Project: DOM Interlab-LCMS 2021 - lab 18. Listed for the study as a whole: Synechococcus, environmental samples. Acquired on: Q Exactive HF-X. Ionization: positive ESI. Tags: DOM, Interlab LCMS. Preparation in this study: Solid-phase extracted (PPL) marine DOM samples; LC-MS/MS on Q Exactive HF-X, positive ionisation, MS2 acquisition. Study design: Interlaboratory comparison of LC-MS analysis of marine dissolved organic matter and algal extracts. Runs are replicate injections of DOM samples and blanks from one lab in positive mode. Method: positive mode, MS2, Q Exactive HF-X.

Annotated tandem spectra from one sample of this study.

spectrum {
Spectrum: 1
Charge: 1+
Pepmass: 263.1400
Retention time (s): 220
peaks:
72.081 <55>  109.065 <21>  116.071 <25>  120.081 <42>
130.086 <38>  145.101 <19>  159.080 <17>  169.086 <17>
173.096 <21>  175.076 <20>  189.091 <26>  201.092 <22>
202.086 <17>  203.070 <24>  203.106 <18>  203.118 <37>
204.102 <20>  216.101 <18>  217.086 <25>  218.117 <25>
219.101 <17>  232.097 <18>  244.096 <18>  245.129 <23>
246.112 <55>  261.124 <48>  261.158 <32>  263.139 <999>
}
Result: Ion formula probably C14H19N2O3+.
Peak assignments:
263.139 = C14H19N2O3+ (precursor)
246.112 = C14H16NO3+ (NH3 lost)
245.129 = C14H17N2O2+ (H2O lost)
232.097 = C13H14NO3+ (CH5N lost)
219.101 = C13H15O3+ (CH4N2 lost)
218.117 = C13H16NO2+ (CH3NO lost)
217.086 = C13H13O3+ (CH6N2 lost)
216.101 = C13H14NO2+ (CH5NO lost)
204.102 = C12H14NO2+ (C2H5NO lost)
203.118 = C12H15N2O+ (C2H4O2 lost)
203.106 = C13H15O2+ (CH4N2O lost)
203.070 = C12H11O3+ (C2H8N2 lost)
202.086 = C12H12NO2+ (C2H7NO lost)
201.092 = C13H13O2+ (CH6N2O lost)
189.091 = C12H13O2+ (C2H6N2O lost)
175.076 = C11H11O2+ (C3H8N2O lost)
173.096 = C12H13O+ (C2H6N2O2 lost)
169.086 = C9H13O3+ (C5H6N2 lost)
159.080 = C11H11O+ (C3H8N2O2 lost)
145.101 = C11H13+ (C3H6N2O3 lost)
130.086 = C6H12NO2+ (C8H7NO lost)
120.081 = C8H10N+ (C6H9NO3 lost)
116.071 = C5H10NO2+ (C9H9NO lost)
109.065 = C7H9O+ (C7H10N2O2 lost)
72.081 = C4H10N+ (C10H9NO3 lost)

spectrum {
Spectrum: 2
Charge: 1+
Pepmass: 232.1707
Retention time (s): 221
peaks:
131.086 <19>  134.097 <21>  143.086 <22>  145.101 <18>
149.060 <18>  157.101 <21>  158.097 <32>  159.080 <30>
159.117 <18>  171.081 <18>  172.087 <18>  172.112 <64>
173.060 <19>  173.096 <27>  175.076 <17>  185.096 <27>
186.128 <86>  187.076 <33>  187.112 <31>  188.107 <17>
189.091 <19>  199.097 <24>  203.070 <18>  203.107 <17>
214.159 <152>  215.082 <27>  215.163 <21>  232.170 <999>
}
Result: C15H22NO+; most likely C15H21NO as [M+H]+. No structure assigned.
Peak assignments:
232.170 = C15H22NO+ (precursor)
214.159 = C15H20N+ (H2O lost)
188.107 = C12H14NO+ (C3H8 lost)
187.112 = C13H15O+ (C2H7N lost)
186.128 = C13H16N+ (C2H6O lost)
173.096 = C12H13O+ (C3H9N lost)
172.112 = C12H14N+ (C3H8O lost)
159.117 = C12H15+ (C3H7NO lost)
159.080 = C11H11O+ (C4H11N lost)
158.097 = C11H12N+ (C4H10O lost)
157.101 = C12H13+ (C3H9NO lost)
145.101 = C11H13+ (C4H9NO lost)
143.086 = C11H11+ (C4H11NO lost)
134.097 = C9H12N+ (C6H10O lost)
131.086 = C10H11+ (C5H11NO lost)

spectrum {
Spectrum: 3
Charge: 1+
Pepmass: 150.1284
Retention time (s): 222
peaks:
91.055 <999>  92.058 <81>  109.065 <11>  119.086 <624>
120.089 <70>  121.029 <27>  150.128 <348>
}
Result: Ion formula C10H16N+; adduct and structure open.
Peak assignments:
150.128 = C10H16N+ (precursor)
119.086 = C9H11+ (CH5N lost)
91.055 = C7H7+ (C3H9N lost)

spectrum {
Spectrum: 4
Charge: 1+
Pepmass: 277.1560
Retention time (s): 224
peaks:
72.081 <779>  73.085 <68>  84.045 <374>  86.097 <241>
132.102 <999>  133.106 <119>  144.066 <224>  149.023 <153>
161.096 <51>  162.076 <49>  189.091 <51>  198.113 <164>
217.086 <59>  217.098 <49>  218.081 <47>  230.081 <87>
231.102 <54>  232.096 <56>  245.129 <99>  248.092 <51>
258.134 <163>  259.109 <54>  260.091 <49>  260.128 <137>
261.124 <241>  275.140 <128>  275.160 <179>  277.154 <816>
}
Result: Ion formula probably C15H21N2O3+.
Peak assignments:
277.154 = C15H21N2O3+ (precursor)
261.124 = C14H17N2O3+ (CH4 lost)
260.128 = C15H18NO3+ (NH3 lost)
245.129 = C14H17N2O2+ (CH4O lost)
232.096 = C13H14NO3+ (C2H7N lost)
231.102 = C14H15O3+ (CH6N2 lost)
218.081 = C12H12NO3+ (C3H9N lost)
217.098 = C12H13N2O2+ (C3H8O lost)
217.086 = C13H13O3+ (C2H8N2 lost)
198.113 = C10H16NO3+ (C5H5N lost)
189.091 = C12H13O2+ (C3H8N2O lost)
161.096 = C11H13O+ (C4H8N2O2 lost)
149.023 = C8H5O3+ (C7H16N2 lost)
144.066 = C6H10NO3+ (C9H11N lost)
132.102 = C6H14NO2+ (C9H7NO lost)
86.097 = C5H12N+ (C10H9NO3 lost)
84.045 = C4H6NO+ (C11H15NO2 lost)
72.081 = C4H10N+

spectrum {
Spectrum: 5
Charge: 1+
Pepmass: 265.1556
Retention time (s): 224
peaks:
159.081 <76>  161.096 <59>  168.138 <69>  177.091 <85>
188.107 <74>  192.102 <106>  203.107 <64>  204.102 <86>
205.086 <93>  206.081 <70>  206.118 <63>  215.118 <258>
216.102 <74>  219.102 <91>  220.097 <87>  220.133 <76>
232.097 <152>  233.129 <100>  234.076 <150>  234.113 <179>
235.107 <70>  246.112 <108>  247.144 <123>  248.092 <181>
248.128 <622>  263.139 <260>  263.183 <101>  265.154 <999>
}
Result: Ion formula C14H21N2O3+; adduct and structure open.
Peak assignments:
265.154 = C14H21N2O3+ (precursor)
248.128 = C14H18NO3+ (NH3 lost)
247.144 = C14H19N2O2+ (H2O lost)
235.107 = C12H15N2O3+ (C2H6 lost)
234.113 = C13H16NO3+ (CH5N lost)
233.129 = C13H17N2O2+ (CH4O lost)
220.133 = C13H18NO2+ (CH3NO lost)
220.097 = C12H14NO3+ (C2H7N lost)
219.102 = C13H15O3+ (CH6N2 lost)
216.102 = C13H14NO2+ (CH7NO lost)
215.118 = C13H15N2O+ (CH6O2 lost)
206.118 = C12H16NO2+ (C2H5NO lost)
206.081 = C11H12NO3+ (C3H9N lost)
205.086 = C12H13O3+ (C2H8N2 lost)
204.102 = C12H14NO2+ (C2H7NO lost)
203.107 = C13H15O2+ (CH6N2O lost)
192.102 = C11H14NO2+ (C3H7NO lost)
188.107 = C12H14NO+ (C2H7NO2 lost)
177.091 = C11H13O2+ (C3H8N2O lost)
168.138 = C10H18NO+ (C4H3NO2 lost)
161.096 = C11H13O+ (C3H8N2O2 lost)
159.081 = C11H11O+ (C3H10N2O2 lost)
